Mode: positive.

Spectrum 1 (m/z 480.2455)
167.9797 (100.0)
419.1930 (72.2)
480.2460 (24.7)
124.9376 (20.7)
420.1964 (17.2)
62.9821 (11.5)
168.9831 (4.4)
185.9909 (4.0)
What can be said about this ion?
Not annotated. tR 5.0 min.

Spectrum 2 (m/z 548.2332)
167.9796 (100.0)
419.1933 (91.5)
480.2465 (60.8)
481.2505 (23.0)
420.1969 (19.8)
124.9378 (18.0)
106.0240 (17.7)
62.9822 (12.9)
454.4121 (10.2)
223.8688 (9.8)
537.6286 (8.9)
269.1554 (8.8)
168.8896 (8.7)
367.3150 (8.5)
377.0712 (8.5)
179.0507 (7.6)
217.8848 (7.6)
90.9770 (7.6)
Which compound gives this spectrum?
Unassigned. tR 5.0 min.

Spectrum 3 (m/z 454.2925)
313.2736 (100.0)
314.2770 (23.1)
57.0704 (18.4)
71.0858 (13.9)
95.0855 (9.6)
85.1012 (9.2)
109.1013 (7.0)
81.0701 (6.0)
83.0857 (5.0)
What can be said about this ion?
Fragments are those of a lysophosphatidylethanolamine. Mass fits LPE 16:0, C21H44NO7P, as [M+H]+. tR 5.1 min.
Annotated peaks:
- 313.2736 C19H37O3+ (loss of C2H8NO4P)
- 109.1013 C8H13+
- 95.0855 C7H11+
- 85.1012 C6H13+
- 83.0857 C6H11+
- 81.0701 C6H9+
- 71.0858 C5H11+
- 57.0704 C4H9+

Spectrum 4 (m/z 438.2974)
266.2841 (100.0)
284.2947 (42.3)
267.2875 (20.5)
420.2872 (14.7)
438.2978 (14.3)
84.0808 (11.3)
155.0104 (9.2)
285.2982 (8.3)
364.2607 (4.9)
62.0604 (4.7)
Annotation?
C21H44NO6P, seen as [M+H]+: LPE O-16:1. Compound class: ether lysophosphatidylethanolamine. tR 5.3 min.
Annotated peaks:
- 438.2978 precursor
- 420.2872 C21H43NO5P+ (loss of H2O)
- 364.2607 C18H39NO4P+ (loss of C3H6O2)
- 284.2947 C18H38NO+ (loss of C3H7O5P)
- 266.2841 C18H36N+ (loss of C3H9O6P)
- 155.0104 C3H8O5P+
- 84.0808 C5H10N+

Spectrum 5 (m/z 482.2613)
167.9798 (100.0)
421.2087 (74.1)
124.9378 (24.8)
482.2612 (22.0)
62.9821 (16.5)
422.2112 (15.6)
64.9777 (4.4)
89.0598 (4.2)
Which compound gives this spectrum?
Unknown. tR 5.4 min.

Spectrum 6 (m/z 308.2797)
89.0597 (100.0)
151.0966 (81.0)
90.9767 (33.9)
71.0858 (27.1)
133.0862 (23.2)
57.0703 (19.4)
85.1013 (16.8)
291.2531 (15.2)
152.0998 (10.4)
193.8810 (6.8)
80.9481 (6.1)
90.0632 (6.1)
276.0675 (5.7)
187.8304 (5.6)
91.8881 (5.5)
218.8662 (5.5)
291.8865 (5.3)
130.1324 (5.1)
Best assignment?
Ion C16H38NO4+, likely [M+NH4]+ of C16H34O4; structure open. Likely class: Organooxygen compounds. Estimated probability 0.97. tR 5.4 min.
Annotated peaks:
- 291.2531 C16H35O4+ (loss of NH3)
- 151.0966 C6H15O4+ (loss of C10H23N)
- 85.1013 C6H13+
- 71.0858 C5H11+
- 57.0703 C4H9+
Ranked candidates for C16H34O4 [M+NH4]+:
- 2-[2-(2-decoxyethoxy)ethoxy]ethanol, CCCCCCCCCCOCCOCCOCCO: 0.49
- 2-[2-[2-(8-methylnonoxy)ethoxy]ethoxy]ethanol, CC(C)CCCCCCCOCCOCCOCCO: 0.14
- 2-[2-[2-(3-methylnonoxy)ethoxy]ethoxy]ethanol, CCCCCCC(C)CCOCCOCCOCCO: 0.06
- 2-[2-[2-(7-methylnonoxy)ethoxy]ethoxy]ethanol, CCC(C)CCCCCCOCCOCCOCCO: 0.04
- something else: 0.27

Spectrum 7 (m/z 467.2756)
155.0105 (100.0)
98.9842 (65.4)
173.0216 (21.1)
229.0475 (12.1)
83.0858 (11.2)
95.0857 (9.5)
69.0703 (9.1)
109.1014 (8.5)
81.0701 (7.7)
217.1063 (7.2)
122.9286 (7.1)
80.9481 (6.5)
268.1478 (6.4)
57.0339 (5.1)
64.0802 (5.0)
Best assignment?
Ion C22H44O8P+, likely [M+H]+ of C22H43O8P; structure open. Estimated probability 0.93. tR 5.4 min.
Annotated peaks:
- 229.0475 C6H14O7P+
- 217.1063 C10H17O5+
- 173.0216 C3H10O6P+
- 155.0105 C3H8O5P+
- 109.1014 C8H13+
- 98.9842 H4O4P+
- 95.0857 C7H11+
- 83.0858 C6H11+
- 81.0701 C6H9+
- 69.0703 C5H9+
- 57.0339 C3H5O+

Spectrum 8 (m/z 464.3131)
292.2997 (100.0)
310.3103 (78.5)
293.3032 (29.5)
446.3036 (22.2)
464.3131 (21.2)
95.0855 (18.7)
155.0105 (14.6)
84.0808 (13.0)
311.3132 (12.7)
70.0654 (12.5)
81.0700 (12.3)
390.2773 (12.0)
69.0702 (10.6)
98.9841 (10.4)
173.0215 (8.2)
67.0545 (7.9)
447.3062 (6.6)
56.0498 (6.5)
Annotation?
Ion C23H47NO6P+, likely [M+H]+ of C23H46NO6P; structure open. Likely class: Glycerophospholipids. Estimated probability 0.97. tR 5.5 min.
Annotated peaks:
- 464.3131 precursor
- 446.3036 C23H45NO5P+ (loss of H2O)
- 390.2773 C20H41NO4P+ (loss of C3H6O2)
- 310.3103 C20H40NO+ (loss of C3H7O5P)
- 292.2997 C20H38N+ (loss of C3H9O6P)
- 173.0215 C3H10O6P+
- 155.0105 C3H8O5P+
- 98.9841 H4O4P+
- 95.0855 C7H11+
- 84.0808 C5H10N+
- 81.0700 C6H9+
- 70.0654 C4H8N+
- 69.0702 C5H9+
- 67.0545 C5H7+
- 56.0498 C3H6N+
Ranked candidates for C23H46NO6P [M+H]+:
- CCCCCC=CCC=CCCCCCCCCNCCOP(=O)(O)OCC(O)CO (in silico): 0.13
- something else: 0.87

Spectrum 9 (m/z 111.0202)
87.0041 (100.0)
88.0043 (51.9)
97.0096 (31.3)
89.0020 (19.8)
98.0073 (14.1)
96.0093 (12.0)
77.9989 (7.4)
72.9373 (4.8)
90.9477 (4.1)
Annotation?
Unassigned. tR 5.6 min.

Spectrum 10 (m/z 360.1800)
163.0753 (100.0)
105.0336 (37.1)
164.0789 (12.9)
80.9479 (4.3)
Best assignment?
The ion is C20H26NO5+. Another ion of the same compound would help confirm this. Estimated probability 0.90. tR 5.6 min.
Annotated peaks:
- 163.0753 C10H11O2+ (loss of C10H15NO3)
- 105.0336 C7H5O+

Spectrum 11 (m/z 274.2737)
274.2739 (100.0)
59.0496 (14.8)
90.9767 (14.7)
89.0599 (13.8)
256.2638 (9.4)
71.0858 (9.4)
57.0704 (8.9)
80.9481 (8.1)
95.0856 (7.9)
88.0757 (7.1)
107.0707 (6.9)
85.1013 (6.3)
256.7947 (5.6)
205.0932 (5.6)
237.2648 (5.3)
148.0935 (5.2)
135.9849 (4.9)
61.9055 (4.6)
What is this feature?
The ion is C16H36NO2+. Estimated probability 0.92. tR 6.1 min.
Annotated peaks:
- 274.2739 precursor
- 256.2638 C16H34NO+ (loss of H2O)
- 95.0856 C7H11+ (loss of C9H25NO2)
- 88.0757 C4H10NO+ (loss of C12H26O)
- 85.1013 C6H13+ (loss of C10H23NO2)
- 71.0858 C5H11+
- 59.0496 C3H7O+
- 57.0704 C4H9+
Ranked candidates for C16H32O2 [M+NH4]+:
- Palmitic acid, CCCCCCCCCCCCCCCC(=O)O: 0.23
- Dodecyl isobutyrate, CCCCCCCCCCCCOC(=O)C(C)C: 0.07
- Dodecyl butyrate, CCCCCCCCCCCCOC(=O)CCC: 0.05
- something else: 0.65

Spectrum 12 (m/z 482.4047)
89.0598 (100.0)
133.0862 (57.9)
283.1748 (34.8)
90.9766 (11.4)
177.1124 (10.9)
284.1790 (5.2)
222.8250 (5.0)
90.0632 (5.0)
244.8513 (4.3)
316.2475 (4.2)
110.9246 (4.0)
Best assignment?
Ion C25H56NO7+, likely [M+NH4]+ of C25H52O7; structure open. Likely class: Organooxygen compounds. Estimated probability 0.91. tR 6.2 min.
Annotated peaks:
- 283.1748 C12H27O7+ (loss of C13H29N)
Ranked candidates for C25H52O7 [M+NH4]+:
- CCCCCCCCCCCCCOCCOCCOCCOCCOCCOCCO: 0.28
- CCCCCCCCCCCC(C)OCCOCCOCCOCCOCCOCCO (in silico): 0.06
- something else: 0.66

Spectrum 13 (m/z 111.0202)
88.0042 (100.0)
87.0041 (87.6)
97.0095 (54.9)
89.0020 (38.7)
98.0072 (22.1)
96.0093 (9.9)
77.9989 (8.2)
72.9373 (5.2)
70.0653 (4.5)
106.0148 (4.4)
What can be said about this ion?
No annotation. tR 6.3 min.

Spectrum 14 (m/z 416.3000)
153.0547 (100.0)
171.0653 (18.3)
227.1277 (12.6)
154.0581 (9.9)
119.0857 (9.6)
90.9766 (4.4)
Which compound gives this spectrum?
The ion is C22H42NO6+. Estimated probability 0.94. tR 6.7 min.
Annotated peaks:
- 227.1277 C12H19O4+ (loss of C10H23NO2)
- 171.0653 C8H11O4+
- 153.0547 C8H9O3+
- 119.0857 C9H11+

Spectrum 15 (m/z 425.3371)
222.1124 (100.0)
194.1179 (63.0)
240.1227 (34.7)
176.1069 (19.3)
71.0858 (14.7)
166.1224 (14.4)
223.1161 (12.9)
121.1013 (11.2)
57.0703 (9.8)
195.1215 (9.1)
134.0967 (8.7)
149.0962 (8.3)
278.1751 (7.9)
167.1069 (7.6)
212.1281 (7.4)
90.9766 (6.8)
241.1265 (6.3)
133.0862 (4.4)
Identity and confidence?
Ion C24H45N2O4+, likely [M+NH4]+ of C24H41NO4; structure open. Estimated probability 0.93. tR 6.9 min.
Annotated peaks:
- 240.1227 C12H18NO4+ (loss of C12H27N)
- 222.1124 C12H16NO3+
- 212.1281 C11H18NO3+
- 194.1179 C11H16NO2+
- 176.1069 C11H14NO+
- 167.1069 C10H15O2+
- 166.1224 C10H16NO+
- 149.0962 C10H13O+
- 134.0967 C9H12N+
- 121.1013 C9H13+
- 71.0858 C5H11+
- 57.0703 C4H9+

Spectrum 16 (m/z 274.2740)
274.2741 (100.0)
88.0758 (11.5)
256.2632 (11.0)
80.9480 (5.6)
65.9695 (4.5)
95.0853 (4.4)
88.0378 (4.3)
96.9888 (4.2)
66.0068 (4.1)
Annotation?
The ion is C16H36NO2+. Estimated probability 1.00. tR 7.1 min.
Annotated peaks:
- 274.2741 precursor
- 256.2632 C16H34NO+ (loss of H2O)
- 95.0853 C7H11+ (loss of C9H25NO2)
- 88.0758 C4H10NO+ (loss of C12H26O)
Ranked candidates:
- Palmitic acid, CCCCCCCCCCCCCCCC(=O)O as [M+NH4]+: 0.30
- Lauryldiethanolamine, CCCCCCCCCCCCN(CCO)CCO as [M+H]+: 0.16
- something else: 0.54

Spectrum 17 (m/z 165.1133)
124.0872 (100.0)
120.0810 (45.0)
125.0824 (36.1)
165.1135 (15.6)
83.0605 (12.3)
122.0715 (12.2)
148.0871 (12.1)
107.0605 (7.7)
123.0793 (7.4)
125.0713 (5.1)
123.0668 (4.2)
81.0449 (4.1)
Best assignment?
The ion is C8H13N4+. Estimated probability 1.00. tR 7.2 min.
Annotated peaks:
- 165.1135 precursor
- 148.0871 C8H10N3+ (loss of NH3)
- 125.0824 C5H9N4+ (loss of C3H4)
- 124.0872 C6H10N3+ (loss of C2H3N)
- 123.0668 C5H7N4+ (loss of C3H6)
- 122.0715 C6H8N3+ (loss of C2H5N)
- 107.0605 C6H7N2+ (loss of C2H6N2)
- 83.0605 C4H7N2+ (loss of C4H6N2)
- 81.0449 C4H5N2+ (loss of C4H8N2)

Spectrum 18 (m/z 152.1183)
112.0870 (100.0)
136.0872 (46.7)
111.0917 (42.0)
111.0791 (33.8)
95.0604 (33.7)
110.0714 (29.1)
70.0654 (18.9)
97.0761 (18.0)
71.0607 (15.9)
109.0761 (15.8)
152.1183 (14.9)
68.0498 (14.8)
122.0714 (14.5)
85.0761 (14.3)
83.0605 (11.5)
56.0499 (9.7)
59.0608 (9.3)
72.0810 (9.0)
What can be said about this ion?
Best ion formula, uncertain: C8H14N3+. Estimated probability 0.71. tR 7.7 min.
Annotated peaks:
- 152.1183 precursor
- 136.0872 C7H10N3+ (loss of CH4)
- 122.0714 C6H8N3+ (loss of C2H6)
- 112.0870 C5H10N3+ (loss of C3H4)
- 111.0917 C6H11N2+ (loss of C2H3N)
- 110.0714 C5H8N3+ (loss of C3H6)
- 109.0761 C6H9N2+ (loss of C2H5N)
- 97.0761 C5H9N2+ (loss of C3H5N)
- 95.0604 C5H7N2+ (loss of C3H7N)
- 85.0761 C4H9N2+ (loss of C4H5N)
- 83.0605 C4H7N2+ (loss of C4H7N)
- 72.0810 C4H10N+ (loss of C4H4N2)
- 71.0607 C3H7N2+ (loss of C5H7N)
- 70.0654 C4H8N+ (loss of C4H6N2)
- 68.0498 C4H6N+ (loss of C4H8N2)
- 59.0608 C2H7N2+ (loss of C6H7N)
- 56.0499 C3H6N+ (loss of C5H8N2)

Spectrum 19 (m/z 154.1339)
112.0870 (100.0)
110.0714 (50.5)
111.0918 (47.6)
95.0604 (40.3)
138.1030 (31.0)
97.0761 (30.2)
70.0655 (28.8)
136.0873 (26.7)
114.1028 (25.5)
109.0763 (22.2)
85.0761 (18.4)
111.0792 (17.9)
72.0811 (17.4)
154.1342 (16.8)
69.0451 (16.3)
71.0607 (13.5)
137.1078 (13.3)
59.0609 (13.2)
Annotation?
Ion C8H16N3+, likely [M+H]+ of C8H15N3; structure open. Estimated probability 0.84. tR 8.0 min.
Annotated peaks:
- 154.1342 precursor
- 138.1030 C7H12N3+ (loss of CH4)
- 137.1078 C8H13N2+ (loss of NH3)
- 114.1028 C5H12N3+ (loss of C3H4)
- 112.0870 C5H10N3+ (loss of C3H6)
- 111.0918 C6H11N2+ (loss of C2H5N)
- 110.0714 C5H8N3+ (loss of C3H8)
- 109.0763 C6H9N2+ (loss of C2H7N)
- 97.0761 C5H9N2+ (loss of C3H7N)
- 95.0604 C5H7N2+ (loss of C3H9N)
- 85.0761 C4H9N2+ (loss of C4H7N)
- 72.0811 C4H10N+ (loss of C4H6N2)
- 71.0607 C3H7N2+ (loss of C5H9N)
- 70.0655 C4H8N+ (loss of C4H8N2)
- 69.0451 C3H5N2+ (loss of C5H11N)
- 59.0609 C2H7N2+ (loss of C6H9N)

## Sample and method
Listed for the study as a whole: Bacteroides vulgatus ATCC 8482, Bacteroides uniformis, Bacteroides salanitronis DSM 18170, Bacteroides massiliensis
Instrument: Q Exactive
Preparation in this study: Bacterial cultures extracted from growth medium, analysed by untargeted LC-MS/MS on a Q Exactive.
Time: 72 h
Material: bacterial culture
Strain: Fusobacterium mortiferum
Treatment: no bile acids (control)
Study: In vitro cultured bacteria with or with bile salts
Keywords: Bile acids, Mono-culture
MassIVE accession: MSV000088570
